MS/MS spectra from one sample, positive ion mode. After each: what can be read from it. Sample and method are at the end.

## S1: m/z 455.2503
227.1026 100 C10H15N2O4+
217.1336 41 C13H17N2O+
342.1659 39 C15H24N3O6+
211.1441 28 C11H19N2O2+
340.1867 26 C16H26N3O5+
455.2511 22 C21H35N4O7+ precursor
136.0757 22 C8H10NO+
183.1492 20 C10H19N2O+
245.1285 19 C14H17N2O2+
273.1234 18
116.0706 17 C5H10NO2+
148.0756 16 C9H10NO+
357.1444 16
199.1075 11 C9H15N2O3+
129.1021 10 C6H13N2O+
218.1372 10
229.1546 8 C11H21N2O3+
358.1479 7
246.1324 7
274.1268 7
228.1064 6
343.1693 6
102.0550 5 C4H8NO2+
209.0917 5 C10H13N2O3+
110.0714 4 C5H8N3+
137.0788 4
312.1913 4
245.1135 3
155.0813 3
189.0869 3
341.1893 3
213.1233 3
324.1556 3
226.1184 3
187.1077 3
127.0864 2
Result: C21H35N4O7+; most likely C21H34N4O7 as [M+H]+. No structure assigned. Observed at 123 s.

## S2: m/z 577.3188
401.2393 100
276.1553 84 C11H22N3O5+
171.1127 52 C8H15N2O2+
302.1709 48 C13H24N3O5+
201.1232 28 C9H17N2O3+
177.0869 25 C6H13N2O4+
258.1447 20 C11H20N3O4+
189.0868 17 C7H13N2O4+
402.2424 15
284.1603 12 C13H22N3O4+
383.2288 12
173.1284 12 C8H17N2O2+
288.1553 8 C12H22N3O5+
559.3085 7 C24H43N6O9+ loss of H2O
159.0764 7 C6H11N2O3+
359.1925 7
472.2766 7 C21H38N5O7+
277.1591 7
142.0498 7 C6H8NO3+
577.3187 6 C24H45N6O10+ precursor
130.0498 6 C5H8NO3+
303.1743 5
117.1022 4 C5H13N2O+
286.1394 4 C12H20N3O5+
373.2444 4
336.1917 4
189.1231 3
172.1161 3
355.2341 3
353.2181 3
337.2226 2
183.1126 2
155.1178 2
270.1449 2
365.2188 2
454.2654 2
Result: C24H45N6O10+; most likely C24H44N6O10 as [M+H]+. No structure assigned. Observed at 57 s.

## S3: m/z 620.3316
183.1491 100 C10H19N2O+
340.1866 70 C16H26N3O5+
211.1440 67 C11H19N2O2+
213.1232 53 C10H17N2O3+
118.0862 29 C5H12NO2+
265.1184 18 C13H17N2O4+
503.2504 15 C25H35N4O7+
281.1495 14 C14H21N2O4+
308.1966 13 C16H26N3O3+
290.1136 13 C14H16N3O4+
293.1134 13 C14H17N2O5+
475.2557 12 C24H35N4O6+
247.1073 11 C13H15N2O3+
129.1020 11 C6H13N2O+
136.0758 10 C8H10NO+
620.3290 10 C30H46N5O9+ precursor
275.1026 10 C14H15N2O4+
209.1285 9 C11H17N2O2+
341.1896 8
116.0706 8 C5H10NO2+
214.1272 8
157.0607 7 C6H9N2O3+
243.1336 7 C11H19N2O4+
245.1128 6 C10H17N2O5+
392.1811 5 C19H26N3O6+
407.2644 5
110.0713 5 C5H8N3+
332.1237 5 C16H18N3O5+
184.1525 5
309.1996 5
406.1970 4 C20H28N3O6+
312.1912 4 C15H26N3O4+
504.2509 4
155.0814 4
159.0399 4
115.0501 4
Result: C30H46N5O9+; most likely C30H45N5O9 as [M+H]+. No structure assigned. Likely class: Polypeptides. Observed at 163 s.

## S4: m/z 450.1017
238.0933 100
178.0722 28 C7H8N5O+
206.0671 12 C8H8N5O2+
239.0973 6
Result: Composition C14H21N5O10P+; not identified further. Likely class: Purine nucleotides. Observed at 36 s.

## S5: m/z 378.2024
215.1391 100 C10H19N2O3+
279.1339 77 C14H19N2O4+ loss of C5H9NO
297.0531 25
233.1284 24 C13H17N2O2+
127.0866 18 C6H11N2O+
155.0815 18 C7H11N2O2+
136.0757 17 C8H10NO+
261.1234 15 C14H17N2O3+
120.0807 14 C8H10N+
169.1335 13 C9H17N2O+
378.2020 11 C19H28N3O5+ precursor
266.0749 10
197.1284 9 C10H17N2O2+
216.1425 9
280.1376 7
129.1021 5 C6H13N2O+
231.0978 5 C9H15N2O5+
188.0707 4 C11H10NO2+
217.1337 4 C13H17N2O+
315.0645 4
156.0849 4
128.0899 3
201.1021 3
223.1079 3
121.0841 3
185.0920 3
126.0549 3
116.0706 3
234.1319 2
110.0711 2
213.0869 2
182.0809 2
118.0861 2
128.0705 2
Result: C19H28N3O5+; most likely C19H27N3O5 as [M+H]+. No structure assigned. Observed at 118 s.

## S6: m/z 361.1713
230.0772 100 C8H12N3O5+
298.1397 53 C13H20N3O5+ loss of CH5NO2
280.1292 48 C13H18N3O4+ loss of CH7NO3
185.0556 41 C7H9N2O4+
157.0608 37 C6H9N2O3+
115.0502 33 C4H7N2O2+
212.0665 27 C8H10N3O4+
183.1127 27 C9H15N2O2+
184.0715 23 C7H10N3O3+
326.1342 20 C14H20N3O6+ loss of H2O + NH3
229.1182 13 C10H17N2O4+
129.1021 13 C6H13N2O+
231.0612 13 C8H11N2O6+
145.0494 13 C6H9O4+
201.1230 11 C9H17N2O3+
134.0447 10 C4H8NO4+
202.0819 10 C7H12N3O4+
127.0390 9 C6H7O3+
212.0917 9 C10H14NO4+
185.0920 8 C8H13N2O3+
344.1443 8 C14H22N3O7+ loss of NH3
129.0657 8 C5H9N2O2+
132.1019 7 C6H14NO2+
110.0714 7 C5H8N3+
187.1074 7 C8H15N2O3+
242.0999 7
252.1342 6 C12H18N3O3+
299.1434 6
211.1077 6 C10H15N2O3+
136.0757 6 C8H10NO+
156.0768 6 C6H10N3O2+
246.1453 6 C10H20N3O4+
215.1389 5 C10H19N2O3+
215.1024 5 C9H15N2O4+
185.1647 5 C10H21N2O+
213.0504 5 C8H9N2O5+
Result: C14H25N4O7+; most likely C14H24N4O7 as [M+H]+. No structure assigned. Observed at 41 s.

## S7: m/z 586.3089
227.1026 100 C10H15N2O4+
487.2397 75 C21H35N4O9+ loss of C5H9NO
326.1709 52 C15H24N3O5+
358.1972 50 C16H28N3O6+
340.1867 47 C16H26N3O5+
197.1284 44 C10H17N2O2+
586.3082 38 C26H44N5O10+ precursor
169.1335 31 C9H17N2O+
261.1445 25 C11H21N2O5+
199.1076 23 C9H15N2O3+
148.0604 23 C5H10NO4+
439.2549 21
411.2601 21
359.2007 17
129.1022 15 C6H13N2O+
243.1340 15 C11H19N2O4+
488.2429 14
102.0549 8 C4H8NO2+
228.1057 8
215.1390 7 C10H19N2O3+
469.2297 7 C21H33N4O8+
341.1899 7
225.1228 6 C11H17N2O3+
110.0711 6 C5H8N3+
171.0763 6 C7H11N2O3+
298.1757 6 C14H24N3O4+
327.1734 4
183.1488 4 C10H19N2O+
541.3450 4
130.0496 4
440.2575 4
155.0811 4
308.1603 3
211.1438 3
412.2627 3
457.2645 3
Result: C26H44N5O10+; most likely C26H43N5O10 as [M+H]+. No structure assigned. Observed at 136 s.

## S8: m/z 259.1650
160.0967 100 C7H14NO3+ loss of C5H9NO
241.1545 17 C12H21N2O3+ loss of H2O
142.0862 16 C7H12NO2+
259.1651 14 C12H23N2O4+ precursor
170.0810 8 C8H12NO3+ loss of C4H11NO
124.0756 7 C7H10NO+
161.1000 4
Result: C12H23N2O4+; most likely C12H22N2O4 as [M+H]+. No structure assigned. Observed at 78 s.

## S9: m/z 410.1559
217.0820 100 C8H13N2O5+
245.0769 43 C9H13N2O6+
166.0864 31 C9H12NO2+
120.0808 28 C8H10N+
182.0448 21 C8H8NO4+
199.0714 19 C8H11N2O4+
130.0500 14 C5H8NO3+
102.0550 13 C4H8NO2+
228.0502 12 C9H10NO6+
172.0605 10 C7H10NO4+
129.1023 7 C6H13N2O+
328.1289 7 C17H18N3O4+ loss of CH6O4
277.1186 6 C14H17N2O4+
213.1232 5 C10H17N2O3+
218.0857 5
136.0756 4 C8H10NO+
231.1125 4
227.0665 4
154.0499 4
110.0713 4
156.0768 3
210.0397 3
171.0765 3
266.1500 3
246.0802 2
235.1440 2
346.1398 2
Result: C18H24N3O8+; most likely C18H23N3O8 as [M+H]+. No structure assigned. Observed at 104 s.
Ranked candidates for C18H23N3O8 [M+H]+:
0.46 Asp-Glu-Phe, NC(CC(=O)O)C(=O)NC(CCC(=O)O)C(=O)NC(Cc1ccccc1)C(=O)O
0.54 other

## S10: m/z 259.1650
160.0968 100 C7H14NO3+ loss of C5H9NO
241.1545 17 C12H21N2O3+ loss of H2O
142.0862 15 C7H12NO2+
259.1651 14 C12H23N2O4+ precursor
170.0811 8 C8H12NO3+ loss of C4H11NO
124.0756 7 C7H10NO+
161.1000 4
Result: C12H23N2O4+; most likely C12H22N2O4 as [M+H]+. No structure assigned. Observed at 47 s.

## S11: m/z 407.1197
407.1198 100 C17H19N4O8+ precursor
273.0618 89
389.1093 27 C17H17N4O7+ loss of H2O
274.0654 7
155.0815 7 C7H11N2O2+
371.0983 5 C17H15N4O6+ loss of 2 H2O
242.1135 5
156.0769 4 C6H10N3O2+
235.1079 4 C12H15N2O3+
253.1182 3
166.0863 3
129.1021 3
150.0585 3
136.0757 3
390.1121 3
110.0712 3
127.0865 2
Result: C17H19N4O8+; most likely C17H18N4O8 as [M+H]+. No structure assigned. Likely class: Pteridines and derivatives. Observed at 91 s.
Ranked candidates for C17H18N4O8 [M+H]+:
0.13 O=c1[nH]c(=O)c2nc(-c3ccc(O)cc3)c(=O)n(CC(O)C(O)C(O)CO)c2[nH]1
0.87 other

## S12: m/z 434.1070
238.0934 100 C9H12N5O3+
178.0723 29 C7H8N5O+
206.0672 10 C8H8N5O2+
239.0974 6
Result: C14H21N5O9P+; most likely C14H20N5O9P as [M+H]+. No structure assigned. Observed at 88 s.
Ranked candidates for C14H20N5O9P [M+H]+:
0.20 COC(=O)C(C)Nc1nc2c(ncn2C2CC(O)C(COP(=O)(O)O)O2)c(=O)[nH]1 (in silico)
0.80 other

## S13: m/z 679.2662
138.0550 100 C7H8NO2+
204.0867 78 C8H14NO5+ HexNAc oxonium
301.1394 67 C13H21N2O6+
329.1343 63 C14H21N2O7+
186.0761 59 C8H12NO4+
168.0655 52 C8H10NO3+
148.0604 52 C5H10NO4+ (*NC(CCC(=O)O)C(=O)O)
126.0549 34 C6H8NO2+
144.0655 22 C6H10NO3+
291.1185 18 C11H19N2O7+ (*OC(C)C(=O)NC(C)C(=O)NC(CCC(=O)O)C(=O)O)
302.1421 7
330.1372 5
116.0704 4 C5H10NO2+
102.0548 4
205.0896 4
139.0582 4
476.1863 4
347.1457 4
130.0497 3
169.0685 3
273.1075 3
222.0977 2
129.1019 2
330.2034 2
149.0636 2
Result: C27H42N4O16, seen as [M+H]+. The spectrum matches (NAG)(anNAM)-Ae, C1(OC(C)C(=O)NC(C)C(=O)NC(CCC(=O)O)C(=O)O)C(NC(C)=O)C2OCC(O2)C1OC1OC(CO)C(O)C(O)C1NC(C)=O (MSI level 2). Observed at 91 s.

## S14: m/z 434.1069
238.0934 100 C9H12N5O3+
178.0723 30 C7H8N5O+
206.0672 11 C8H8N5O2+
239.0974 6
Result: C14H21N5O9P+; most likely C14H20N5O9P as [M+H]+. No structure assigned. Observed at 66 s.
Ranked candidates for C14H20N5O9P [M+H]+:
0.20 COC(=O)C(C)Nc1nc2c(ncn2C2CC(O)C(COP(=O)(O)O)O2)c(=O)[nH]1 (in silico)
0.80 other

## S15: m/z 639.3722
342.1659 100 C15H24N3O6+
245.1131 28 C10H17N2O5+
343.1691 10
413.2029 10 C18H29N4O7+
169.0970 7 C8H13N2O2+
360.1038 6 C13H18N3O9+
141.1022 5 C7H13N2O+
227.1755 4 C12H23N2O2+
612.3098 4
245.0768 4
199.1804 3
183.1494 3
342.0957 3
195.1130 2
246.1171 2
310.1766 2
Result: C30H51N6O9+; most likely C30H50N6O9 as [M+H]+. No structure assigned. Likely class: Polypeptides. Observed at 141 s.

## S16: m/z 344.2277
133.0858 100 C6H13O3+ (*CCOCCOCCO)
327.2012 32 C14H31O8+ loss of NH3
177.1120 25 C8H17O4+ (*CCOCCOCCOCCO)
283.1750 6 C12H27O7+ (*OCCOCCOCCOCCOCCOCCO)
239.1488 6 C10H23O6+ (*OCCOCCOCCOCCOCCO)
134.0892 4
328.2046 4
221.1383 3
116.0705 2
Result: C14H30O8, seen as [M+NH4]+; assigned to heptaethylene glycol, OCCOCCOCCOCCOCCOCCOCCO. Likely class: Organooxygen compounds. Observed at 118 s.
Ranked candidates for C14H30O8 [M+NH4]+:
0.99 heptaethylene glycol, OCCOCCOCCOCCOCCOCCOCCO
0.01 other

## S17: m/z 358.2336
183.1492 100 C10H19N2O+
211.1440 44 C11H19N2O2+
211.1077 26 C10H15N2O3+
197.1284 19 C10H17N2O2+
134.0447 19 C4H8NO4+
245.1283 18 C14H17N2O2+
358.2330 12 C17H32N3O5+ precursor
261.1808 11 C12H25N2O4+ loss of C5H7NO
148.0604 10 C5H10NO4+
102.0550 7 C4H8NO2+
184.1526 7
148.0968 6 C6H14NO3+
261.1442 5 C11H21N2O5+ loss of C6H11N
141.1022 5 C7H13N2O+
212.1476 4
217.1336 4
225.1232 4
129.1023 4
245.1133 4
341.1605 4
132.1019 3
229.1546 3
227.1026 3
130.0498 3
116.0706 3
129.0657 3
116.0341 3
166.0974 2
212.1115 2
199.1074 2
209.0924 2
246.1316 2
215.1391 2
Result: C17H32N3O5+; most likely C17H31N3O5 as [M+H]+. No structure assigned. Observed at 100 s.

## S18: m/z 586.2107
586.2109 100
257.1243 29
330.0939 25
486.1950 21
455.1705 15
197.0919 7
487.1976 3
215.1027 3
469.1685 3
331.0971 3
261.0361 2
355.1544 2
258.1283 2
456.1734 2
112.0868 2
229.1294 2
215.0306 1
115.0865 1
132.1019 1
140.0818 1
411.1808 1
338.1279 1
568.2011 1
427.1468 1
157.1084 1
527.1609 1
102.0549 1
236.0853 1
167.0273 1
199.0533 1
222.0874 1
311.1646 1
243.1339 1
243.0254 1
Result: No confident match or formula. Observed at 168 s.

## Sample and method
Source: Pseudomonas sp. NP10-3
Acquired on: Q Exactive
Sample: medium: R2A; extract: methanol-water (1:1); material: culture supernatant; strain: Pseudomonas sp. NP10-3; method: C18 reverse phase, positive mode, Q Exactive
Study: Populus trees 153 microbial isolates
